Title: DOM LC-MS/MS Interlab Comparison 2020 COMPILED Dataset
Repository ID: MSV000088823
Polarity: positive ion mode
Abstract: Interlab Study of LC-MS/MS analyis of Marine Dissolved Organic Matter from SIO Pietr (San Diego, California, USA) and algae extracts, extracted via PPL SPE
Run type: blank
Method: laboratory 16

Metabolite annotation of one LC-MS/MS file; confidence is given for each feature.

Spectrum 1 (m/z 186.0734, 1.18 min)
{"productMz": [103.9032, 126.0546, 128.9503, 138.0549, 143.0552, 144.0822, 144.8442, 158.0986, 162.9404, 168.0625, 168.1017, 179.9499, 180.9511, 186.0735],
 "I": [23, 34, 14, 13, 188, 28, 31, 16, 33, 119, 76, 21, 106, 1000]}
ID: Ion formula C6H13NNaO4+; adduct and structure open. Class: Carboxylic acids and derivatives. Another ion of the same compound would help confirm this. Confidence 0.98.

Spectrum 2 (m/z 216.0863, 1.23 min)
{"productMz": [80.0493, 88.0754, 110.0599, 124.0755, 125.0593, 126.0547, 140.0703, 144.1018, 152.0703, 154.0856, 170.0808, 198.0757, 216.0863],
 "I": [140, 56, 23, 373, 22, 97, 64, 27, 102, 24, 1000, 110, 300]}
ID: Ion C9H14NO5+, likely [M+H]+ of C9H13NO5; structure open. Class: Carboxylic acids and derivatives. Confidence 0.96.

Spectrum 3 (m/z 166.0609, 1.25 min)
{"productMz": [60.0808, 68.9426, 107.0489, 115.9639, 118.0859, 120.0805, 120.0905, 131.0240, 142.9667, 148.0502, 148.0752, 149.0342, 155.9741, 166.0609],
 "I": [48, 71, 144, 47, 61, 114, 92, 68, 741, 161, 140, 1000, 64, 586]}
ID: Ion formula C7H8N3O2+; adduct and structure open. Confidence 0.98.

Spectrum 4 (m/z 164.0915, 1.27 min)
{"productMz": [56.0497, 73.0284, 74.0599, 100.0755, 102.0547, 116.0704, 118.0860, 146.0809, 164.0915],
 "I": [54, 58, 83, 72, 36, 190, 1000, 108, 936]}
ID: Bicine, C6H13NO4, [M+H]+, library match (level 2). SMILES O=C(O)CN(CCO)CCO Stereochemistry is not determined. Belongs to Organic acids and derivatives > Carboxylic acids and derivatives.

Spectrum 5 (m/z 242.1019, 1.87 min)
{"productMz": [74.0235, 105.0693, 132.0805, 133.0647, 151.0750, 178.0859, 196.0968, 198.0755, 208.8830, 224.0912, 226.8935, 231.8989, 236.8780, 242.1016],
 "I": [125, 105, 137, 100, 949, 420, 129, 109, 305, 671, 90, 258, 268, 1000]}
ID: Ion C11H16NO5+, likely [M+H]+ of C11H15NO5; structure open. Confidence 0.97.

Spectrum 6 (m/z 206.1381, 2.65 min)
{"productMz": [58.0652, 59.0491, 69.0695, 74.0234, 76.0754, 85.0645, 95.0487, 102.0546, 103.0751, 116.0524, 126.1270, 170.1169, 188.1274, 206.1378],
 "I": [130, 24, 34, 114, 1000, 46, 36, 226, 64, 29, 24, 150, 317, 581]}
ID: Putatively Dexpanthenol (C9H19NO4, [M+H]+): CC(C)(CO)C(O)C(=O)NCCCO. Compound class: Lipids and lipid-like molecules / Fatty Acyls.

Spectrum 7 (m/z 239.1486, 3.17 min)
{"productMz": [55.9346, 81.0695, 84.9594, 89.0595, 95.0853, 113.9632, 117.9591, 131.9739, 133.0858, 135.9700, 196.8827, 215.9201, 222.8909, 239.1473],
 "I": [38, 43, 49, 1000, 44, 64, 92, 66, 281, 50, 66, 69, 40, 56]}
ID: Ion formula C10H23O6+; adduct and structure open. Class: Organooxygen compounds. Possibly formed in the source. Confidence 0.99.

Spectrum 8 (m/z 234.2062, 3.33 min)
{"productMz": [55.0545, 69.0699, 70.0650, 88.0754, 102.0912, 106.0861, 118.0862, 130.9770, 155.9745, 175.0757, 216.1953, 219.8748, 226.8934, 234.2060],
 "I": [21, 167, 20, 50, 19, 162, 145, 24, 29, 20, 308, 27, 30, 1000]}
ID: Ion C12H28NO3+, likely [M+H]+ of C12H27NO3; structure open. Class: Organonitrogen compounds. Confidence 0.97.
Ranked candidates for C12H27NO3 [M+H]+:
7% 1-[bis(2-hydroxyethyl)amino]octan-2-ol, CCCCCCC(O)CN(CCO)CCO
3% CCCCCC(O)CCN(CCO)CCO (in silico)
90% none of these

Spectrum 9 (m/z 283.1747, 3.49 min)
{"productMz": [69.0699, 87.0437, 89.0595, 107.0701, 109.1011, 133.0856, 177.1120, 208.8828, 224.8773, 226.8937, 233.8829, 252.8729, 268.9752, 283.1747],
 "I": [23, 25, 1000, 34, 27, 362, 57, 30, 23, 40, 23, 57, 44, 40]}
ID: Ion formula C12H27O7+; adduct and structure open. Class: Organooxygen compounds. Confidence 1.00.

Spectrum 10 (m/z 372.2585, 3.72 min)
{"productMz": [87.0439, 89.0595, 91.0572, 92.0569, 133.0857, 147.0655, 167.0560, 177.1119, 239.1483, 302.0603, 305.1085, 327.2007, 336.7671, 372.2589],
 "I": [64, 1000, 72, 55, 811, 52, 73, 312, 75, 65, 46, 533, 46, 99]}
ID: Ion C16H38NO8+, likely [M+NH4]+ of C16H34O8; structure open. Class: Organooxygen compounds. Confidence 0.93.
Ranked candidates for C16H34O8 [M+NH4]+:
20% CCOCCOCCOCCOCCOCCOCCOCCO
80% none of these

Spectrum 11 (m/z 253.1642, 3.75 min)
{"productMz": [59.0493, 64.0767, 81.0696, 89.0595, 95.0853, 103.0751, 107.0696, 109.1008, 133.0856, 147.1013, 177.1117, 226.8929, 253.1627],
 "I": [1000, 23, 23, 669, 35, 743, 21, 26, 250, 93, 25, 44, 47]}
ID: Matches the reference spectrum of 2,5,8,11,14-Pentaoxahexadecan-16-ol. Formula C11H24O6, ion [M+H]+, structure COCCOCCOCCOCCOCCO. Belongs to Organic oxygen compounds > Organooxygen compounds.

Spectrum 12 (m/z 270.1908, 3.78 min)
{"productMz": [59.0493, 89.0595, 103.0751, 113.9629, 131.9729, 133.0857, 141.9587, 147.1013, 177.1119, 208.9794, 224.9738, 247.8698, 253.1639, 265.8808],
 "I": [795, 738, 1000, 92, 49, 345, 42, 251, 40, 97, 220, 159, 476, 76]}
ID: [M+NH4]+ of C11H24O6: 2,5,8,11,14-Pentaoxahexadecan-16-ol, COCCOCCOCCOCCOCCO. Class: Organooxygen compounds. Confidence 0.90.
Ranked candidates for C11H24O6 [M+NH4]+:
90% 2,5,8,11,14-Pentaoxahexadecan-16-ol, COCCOCCOCCOCCOCCO
10% none of these
